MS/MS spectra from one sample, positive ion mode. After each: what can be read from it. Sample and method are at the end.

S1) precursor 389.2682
119.0859 188 <C9H11+>
135.1173 248 <C10H15+>
147.1172 236 <C11H15+>
159.1165 304 <C12H15+>
171.1171 186 <C13H15+>
175.1123 259 <C12H15O+>
335.2358 288 <C24H31O+ (3 H2O lost)>
353.2468 511 <C24H33O2+ (2 H2O lost)>
371.2573 381 <C24H35O3+ (H2O lost)>
389.2681 999 <C24H37O4+ (precursor)>
Annotation: Composition C24H37O4+; not identified further. Likely class: Steroids and steroid derivatives. Elutes at 5.1 min.

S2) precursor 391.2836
145.1016 649 <C11H13+>
149.1325 221 <C11H17+>
199.1476 379 <C15H19+ (C9H20O4 lost)>
201.1637 261 <C15H21+ (C9H18O4 lost)>
213.1636 223 <C16H21+ (C8H18O4 lost)>
215.1792 313 <C16H23+ (C8H16O4 lost)>
309.2575 999 <C23H33+ (CH6O4 lost)>
310.2608 232
337.2526 271 <C24H33O+ (3 H2O lost)>
355.2624 515 <C24H35O2+ (2 H2O lost)>
Annotation: 12-Ketolithocholic acid, C24H38O4, [M+H]+, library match (level 2). SMILES CC(CCC(=O)O)C1CCC2C3CCC4CC(O)CCC4(C)C3CC(=O)C12C. Compound class: Lipids and lipid-like molecules > Steroids and steroid derivatives. Elutes at 5.6 min.

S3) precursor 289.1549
130.0656 999 <C9H8N+ (C7H13NO3 lost)>
131.0664 138
155.0636 89
157.0772 102
169.0764 503 <C11H9N2+ (C5H12O3 lost)>
170.0822 107
171.0885 94
186.1276 622 <C13H16N+ (C3H5NO3 lost)>
225.1378 165 <C15H17N2+ (CH2O2 + H2O lost)>
271.1457 138
Annotation: Likely formula C16H20N2O3 ([M+H]+, ion C16H21N2O3+). Likely class: Carboxylic acids and derivatives. Elutes at 3.4 min.

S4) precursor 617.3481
130.0866 80 <C6H12NO2+>
147.1120 129 <C6H15N2O2+>
337.2533 143
483.3571 431 <C27H49NO6+•>
484.3651 155 <C27H50NO6+ (C3H3NO3S lost)>
501.3693 488
502.3708 141
519.3795 999 <C30H51N2O5+ (H2O4S lost)>
520.3815 334
537.3889 257 <C30H53N2O6+ (SO3 lost)>
Annotation: Likely formula C30H52N2O9S ([M+H]+, ion C30H53N2O9S+). Likely class: Steroids and steroid derivatives. Elutes at 4.1 min.
Chance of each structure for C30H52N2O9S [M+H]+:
CC(CCC(=O)NC(CCCCN)C(=O)O)C1CCC2C3C(O)CC4CC(OS(=O)(=O)O)CCC4(C)C3CC(O)C12C (in silico) (11%)
none of these (89%)

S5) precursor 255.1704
124.0766 874 <C7H10NO+ (C6H13NO2 lost)>
136.0734 215
137.0769 156
184.0731 125
192.1392 909 <C12H18NO+ (CH5NO2 lost)>
193.1419 188
213.0771 146
238.1438 999 <C13H20NO3+ (NH3 lost)>
239.1499 172
253.0963 121
Annotation: Composition C13H23N2O3+; not identified further. Likely class: Carboxylic acids and derivatives. Elutes at 2.6 min.

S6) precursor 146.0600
89.0390 64 <C7H5+ (C2H3NO lost)>
90.0469 52
91.0545 801 <C7H7+ (C2HNO lost)>
92.0583 117
117.0578 999 <C8H7N+•>
118.0653 675 <C8H8N+ (CO lost)>
119.0680 57
130.0678 36
Annotation: Composition C9H8NO+; not identified further. Elutes at 3.1 min.

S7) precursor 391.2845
145.1010 609 <C11H13+>
149.1325 265 <C11H17+>
159.1168 202 <C12H15+>
199.1476 280 <C15H19+ (C9H20O4 lost)>
201.1638 239 <C15H21+ (C9H18O4 lost)>
213.1639 246 <C16H21+ (C8H18O4 lost)>
215.1802 231 <C16H23+ (C8H16O4 lost)>
309.2572 999 <C23H33+ (CH6O4 lost)>
337.2519 216 <C24H33O+ (3 H2O lost)>
355.2634 477 <C24H35O2+ (2 H2O lost)>
Annotation: [M+H]+ of 12-Ketolithocholic acid (C24H38O4); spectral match. CC(CCC(=O)O)C1CCC2C3CCC4CC(O)CCC4(C)C3CC(=O)C12C. (Steroids and steroid derivatives). Elutes at 5.7 min.

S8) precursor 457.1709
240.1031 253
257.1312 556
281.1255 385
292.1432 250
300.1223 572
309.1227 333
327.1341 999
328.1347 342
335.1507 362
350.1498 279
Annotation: Not annotated. Elutes at 3.0 min.

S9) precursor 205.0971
115.0545 247 <C9H7+ (C2H6N2O2 lost)>
117.0583 205 <C8H7N+•>
118.0654 999 <C8H8N+ (*c1c[nH]c2ccccc12)>
130.0651 179 <C9H8N+ indolylmethyl (quinolinium)>
132.0811 260 <C9H10N+ (*Cc1c[nH]c2ccccc12)>
142.0651 260 <C10H8N+ (CH5NO2 lost)>
143.0729 545 <C10H9N+•>
144.0803 377 <C10H10N+ (CH3NO2 lost)>
146.0600 630 <C9H8NO+ (C2H5NO lost)>
170.0601 179 <C11H8NO+ (H2O + NH3 lost)>
Annotation: [M+H]+, C11H12N2O2, NC(Cc1c[nH]c2ccccc12)C(=O)O, Tryptophan [level 2]. (Indoles and derivatives). Elutes at 0.8 min.

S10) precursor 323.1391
91.0562 69
105.0704 92 <C8H9+>
117.0585 71
130.0648 190 <C9H8N+ (C10H11NO3 lost)>
132.0806 502 <C9H10N+ (C10H9NO3 lost)>
169.0753 105 <C11H9N2+ (C8H10O3 lost)>
220.1120 999 <C16H14N+ (C3H5NO3 lost)>
221.1156 99
259.1224 165 <C18H15N2+ (CH2O2 + H2O lost)>
305.1276 73 <C19H17N2O2+ (H2O lost)>
Annotation: Likely formula C19H18N2O3 ([M+H]+, ion C19H19N2O3+). Likely class: Carboxylic acids and derivatives. Elutes at 3.6 min.
Chance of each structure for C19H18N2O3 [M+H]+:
O=C(CNC(Cc1ccccc1)C(=O)O)c1c[nH]c2ccccc12 (in silico) (16%)
none of these (84%)

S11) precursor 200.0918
108.0448 32
108.0816 78 <C7H10N+ (C2H4O4 lost)>
109.0876 42
110.0965 102 <C7H12N+ (C2H2O4 lost)>
112.0760 42 <C6H10NO+ (C3H4O3 lost)>
136.0757 999 <C8H10NO+ (CH2O2 + H2O lost)>
137.0791 119
138.0915 46 <C8H12NO+ (CH2O3 lost)>
154.0860 238 <C8H12NO2+ (CH2O2 lost)>
182.0811 143 <C9H12NO3+ (H2O lost)>
Annotation: Likely formula C9H13NO4 ([M+H]+, ion C9H14NO4+). Elutes at 0.8 min.

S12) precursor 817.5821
159.1166 43 <C12H15+>
313.2153 30
319.2427 34
337.2520 107 <C24H33O+>
338.2562 28
355.2627 999 <C24H35O2+>
356.2658 246
357.2703 29
373.2731 558 <C24H37O3+>
374.2764 145
Annotation: Composition C48H81O10+; not identified further. Likely class: Steroids and steroid derivatives. Elutes at 4.8 min.
Chance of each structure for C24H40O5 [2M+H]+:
cholic acid, CC(CCC(=O)O)C1CCC2C3C(O)CC4CC(O)CCC4(C)C3CC(O)C12C (30%)
none of these (70%)

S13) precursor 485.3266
145.1006 480 <C11H13+>
147.1170 396 <C11H15+>
159.1176 381 <C12H15+>
161.1328 472 <C12H17+>
173.1324 999 <C13H17+>
187.1476 490 <C14H19+>
189.1648 323 <C14H21+>
201.1641 497 <C15H21+>
219.1385 363 <C14H19O2+>
233.1539 388 <C15H21O2+>
Annotation: Likely formula C30H44O5 ([M+H]+, ion C30H45O5+). Likely class: Prenol lipids. Elutes at 4.9 min.

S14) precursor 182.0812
93.0573 28
108.0465 65
108.0805 185 <C7H10N+ (C2H2O3 lost)>
110.0971 109 <C7H12N+ (C2O3 lost)>
112.0756 62 <C6H10NO+ (C3H2O2 lost)>
123.0674 33
136.0762 999 <C8H10NO+ (CH2O2 lost)>
137.0787 112
154.0861 220 <C8H12NO2+ (CO lost)>
182.0805 85 <C9H12NO3+ (precursor)>
Annotation: Composition C9H12NO3+; not identified further. Elutes at 0.9 min.

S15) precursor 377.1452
172.0868 177 <C10H10N3+>
198.0664 52 <C11H8N3O+ (C6H13NO5 lost)>
200.0822 71 <C11H10N3O+ (C6H11NO5 lost)>
216.0765 138
243.0874 999 <C12H11N4O2+ (*n1c2nc(=O)nc(O)c-2nc2cc(C)c(C)cc21)>
244.0895 122
359.1351 40 <C17H19N4O5+ (H2O lost)>
377.1444 221 <C17H21N4O6+ (precursor)>
Annotation: Riboflavin, C17H20N4O6, [M+H]+, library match (level 2). SMILES Cc1cc2nc3c(O)nc(=O)nc-3n(CC(O)C(O)C(O)CO)c2cc1C. Belongs to Organoheterocyclic compounds > Pteridines and derivatives. Elutes at 2.8 min.

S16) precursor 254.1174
166.0736 146
167.0743 120
180.0803 180 <C13H10N+ (C3H6O2 lost)>
181.1001 157
193.0880 514 <C14H11N+•>
206.0970 125 <C15H12N+ (CH4O2 lost)>
207.1044 123 <C15H13N+•>
208.1117 964 <C15H14N+ (CH2O2 lost)>
209.1154 193
254.1176 999 <C16H16NO2+ (precursor)>
Annotation: Likely formula C16H15NO2 ([M+H]+, ion C16H16NO2+). Elutes at 1.7 min.

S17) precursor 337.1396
130.0656 270 <C9H8N+>
132.0806 215 <C9H10N+>
142.0506 308 <C6H8NO3+ (C10H13NO3 lost)>
144.0804 291 <C10H10N+ (C6H11NO6 lost)>
146.0608 895 <C9H8NO+ (C7H13NO5 lost)>
156.0831 215
170.0612 240
183.0909 211 <C12H11N2+ (C4H10O6 lost)>
188.0697 999 <C11H10NO2+ (C5H11NO4 lost)>
229.0965 263 <C13H13N2O2+ (C3H8O4 lost)>
Annotation: Likely formula C16H20N2O6 ([M+H]+, ion C16H21N2O6+). Elutes at 0.9 min.
Chance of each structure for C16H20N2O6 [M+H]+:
NC(Cc1cn(C2OCC(O)C(O)C2O)c2ccccc12)C(=O)O (11%)
NC(Cc1cn(C2OC(CO)C(O)C2O)c2ccccc12)C(=O)O (in silico) (9%)
O=C(O)C1Cc2c([nH]c3ccccc23)C(C(O)C(O)C(O)CO)N1 (8%)
NC(Cc1c(C2OCC(O)C(O)C2O)[nH]c2ccccc12)C(=O)O (7%)
none of these (65%)

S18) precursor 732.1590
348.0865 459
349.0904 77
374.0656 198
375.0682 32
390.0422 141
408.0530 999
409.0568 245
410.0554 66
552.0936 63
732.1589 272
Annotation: No annotation. Elutes at 3.4 min.

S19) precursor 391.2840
133.1009 541 <C10H13+>
135.1170 295 <C10H15+>
145.1010 370 <C11H13+>
147.1166 394 <C11H15+>
159.1168 654 <C12H15+>
173.1319 470 <C13H17+>
213.1639 336 <C16H21+ (C8H18O4 lost)>
337.2518 584 <C24H33O+ (3 H2O lost)>
355.2620 999 <C24H35O2+ (2 H2O lost)>
356.2653 283
Annotation: Likely formula C24H38O4 ([M+H]+, ion C24H39O4+). Likely class: Steroids and steroid derivatives. Elutes at 4.8 min.
Chance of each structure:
CC(CCC(=O)O)C1CCC2C3CC(=O)C4CC(O)CCC4(C)C3CCC12C as [M+H]+ (16%)
3beta,7beta-Dihydroxychol-5-en-24-oic Acid, CC(CCC(=O)O)C1CCC2C3C(O)C=C4CC(O)CCC4(C)C3CCC12C as [M+H]+ (6%)
Muricholic acid, CC(CCC(=O)O)C1CCC2C3C(O)C(O)C4CC(O)CCC4(C)C3CCC12C as [M+H-H2O]+ (4%)
12alpha-hydroxy-3-oxo-5beta-cholan-24-oate, CC(CCC(=O)O)C1CCC2C3CCC4CC(=O)CCC4(C)C3CC(O)C12C as [M+H]+ (4%)
none of these (70%)

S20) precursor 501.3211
159.1170 504 <C12H15+>
173.1336 564
175.1483 999 <C13H19+>
185.1322 597 <C14H17+>
187.1479 497 <C14H19+>
199.1485 578 <C15H19+>
233.1530 460 <C15H21O2+>
245.1526 514
419.2945 500 <C29H39O2+ (CH6O4 lost)>
437.3045 654 <C29H41O3+ (CH2O2 + H2O lost)>
Annotation: Composition C30H45O6+; not identified further. Likely class: Prenol lipids. Elutes at 5.7 min.

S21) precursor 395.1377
99.0454 250
108.0452 250 <C6H6NO+>
117.0552 181 <C5H9O3+>
124.0871 401 <C6H10N3+>
156.0109 779 <C6H6NO2S+>
186.0328 293 <C6H8N3O2S+>
204.0437 999
272.0589 290 <C11H14NO5S+ (C6H9N3 lost)>
279.0914 130 <C12H15N4O2S+ (C5H8O3 lost)>
395.1373 809 <C17H23N4O5S+ (precursor)>
Annotation: Likely formula C17H22N4O5S ([M+H]+, ion C17H23N4O5S+). Likely class: Benzene and substituted derivatives. Elutes at 2.7 min.
Chance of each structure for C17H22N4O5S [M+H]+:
Cc1cc(C)nc(NS(=O)(=O)c2ccc(NC3CC(O)C(CO)O3)cc2)n1 (in silico) (17%)
none of these (83%)

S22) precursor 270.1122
182.0622 160
183.0688 115 <C12H9NO+•>
184.0762 176 <C12H10NO+ (C4H6O2 lost)>
197.0966 113 <C14H13O+ (C2H3NO2 lost)>
209.0831 332 <C14H11NO+•>
223.0999 104 <C15H13NO+•>
224.1066 877 <C15H14NO+ (CH2O2 lost)>
225.1101 174
226.1228 227 <C15H16NO+ (CO2 lost)>
270.1118 999 <C16H16NO3+ (precursor)>
Annotation: Likely formula C16H15NO3 ([M+H]+, ion C16H16NO3+). Elutes at 1.1 min.

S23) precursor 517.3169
159.1155 411
161.1322 426 <C12H17+>
173.1335 999 <C13H17+>
187.1476 359 <C14H19+>
189.1643 361 <C14H21+>
219.1386 931 <C14H19O2+>
233.1521 498
235.1681 444
407.2949 516 <C28H39O2+ (C2H6O5 lost)>
453.2993 828 <C29H41O4+ (CH2O2 + H2O lost)>
Annotation: Likely formula C30H44O7 ([M+H]+, ion C30H45O7+). Elutes at 5.0 min.

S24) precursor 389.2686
145.1015 413 <C11H13+>
147.1166 793 <C11H15+>
159.1165 213 <C12H15+>
199.1487 381 <C15H19+ (C9H18O4 lost)>
211.1460 220
213.1626 320
307.2424 312 <C23H31+ (CH6O4 lost)>
325.2519 999 <C23H33O+ (CH2O2 + H2O lost)>
335.2363 221 <C24H31O+ (3 H2O lost)>
353.2460 311
Annotation: Composition C24H37O4+; not identified further. Likely class: Steroids and steroid derivatives. Elutes at 5.7 min.

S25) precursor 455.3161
133.1008 496 <C10H13+>
147.1171 834 <C11H15+>
159.1188 769
161.1324 657 <C12H17+>
171.1138 443
173.1324 999 <C13H17+>
185.1324 526 <C14H17+>
187.1477 684 <C14H19+>
203.1438 562 <C14H19O+>
437.3042 449 <C29H41O3+ (H2O lost)>
Annotation: Composition C29H43O4+; not identified further. Elutes at 5.7 min.

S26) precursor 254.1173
166.0741 186
167.0721 123 <C12H9N+•>
180.0806 171 <C13H10N+ (C3H6O2 lost)>
181.1015 188 <C14H13+ (C2H3NO2 lost)>
193.0884 560 <C14H11N+•>
206.0951 141
207.1044 156 <C15H13N+•>
208.1119 956 <C15H14N+ (CH2O2 lost)>
209.1150 188
254.1170 999 <C16H16NO2+ (precursor)>
Annotation: Likely formula C16H15NO2 ([M+H]+, ion C16H16NO2+). Elutes at 1.8 min.

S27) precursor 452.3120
110.0709 456 <C5H8N3+>
112.0866 40 <C5H10N3+>
156.0766 307 <C6H10N3O2+>
157.0773 63
391.3038 28
406.3076 447 <C23H40N3O3+ (CH2O2 lost)>
407.3013 62
408.3172 67
450.2845 27
452.3108 999 <C24H42N3O5+ (precursor)>
Annotation: Likely formula C24H41N3O5 ([M+H]+, ion C24H42N3O5+). Likely class: Carboxylic acids and derivatives. Elutes at 4.3 min.
Chance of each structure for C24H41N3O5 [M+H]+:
O=C(O)CCCCCCCCCCCCCCCCC(=O)NC(Cc1cnc[nH]1)C(=O)O (in silico) (12%)
O=C(CCCCCCCC1OC1CCCCCCCCO)NC(Cc1cnc[nH]1)C(=O)O (in silico) (4%)
none of these (84%)

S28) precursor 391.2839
133.1009 298 <C10H13+>
145.1013 237 <C11H13+>
147.1169 211 <C11H15+>
159.1167 829 <C12H15+>
161.1325 216 <C12H17+>
173.1326 219 <C13H17+>
199.1483 274 <C15H19+ (C9H20O4 lost)>
337.2524 258 <C24H33O+ (3 H2O lost)>
355.2628 999 <C24H35O2+ (2 H2O lost)>
356.2667 215
Annotation: Composition C24H39O4+; not identified further. Likely class: Steroids and steroid derivatives. Elutes at 5.0 min.

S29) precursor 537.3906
129.1030 350 <C6H13N2O+>
130.0869 332 <C6H12NO2+>
147.1126 345 <C6H15N2O2+>
211.1450 99 <C11H19N2O2+>
501.3713 352
502.3736 185
519.3777 696 <C30H51N2O5+ (H2O lost)>
520.3813 363
535.3724 175
537.3896 999 <C30H53N2O6+ (precursor)>
Annotation: Likely formula C30H52N2O6 ([M+H]+, ion C30H53N2O6+). Likely class: Steroids and steroid derivatives. Elutes at 4.0 min.

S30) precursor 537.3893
129.1024 377 <C6H13N2O+>
130.0866 385 <C6H12NO2+>
147.1126 412 <C6H15N2O2+>
337.2553 162
483.3532 212
501.3675 742 <C30H49N2O4+ (2 H2O lost)>
502.3771 137 <C30H50N2O4+•>
519.3786 561 <C30H51N2O5+ (H2O lost)>
520.3817 198
537.3879 999 <C30H53N2O6+ (precursor)>
Annotation: Likely formula C30H52N2O6 ([M+H]+, ion C30H53N2O6+). Likely class: Steroids and steroid derivatives. Elutes at 4.0 min.

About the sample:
Organism or sample type: Mus musculus
Mass spectrometer: impact
Study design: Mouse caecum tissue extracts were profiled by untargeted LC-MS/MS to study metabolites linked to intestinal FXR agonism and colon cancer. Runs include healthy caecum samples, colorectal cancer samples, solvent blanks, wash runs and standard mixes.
Sample: health: healthy; method: C18 RP-UHPLC, Bruker Maxis Impact, positive ESI; extract: methanol-water (1:1); material: caecum tissue
Title: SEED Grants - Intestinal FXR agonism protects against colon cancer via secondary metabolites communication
Keywords: SEED Grants, Mouse, GNPS, Metabolomics
Accession: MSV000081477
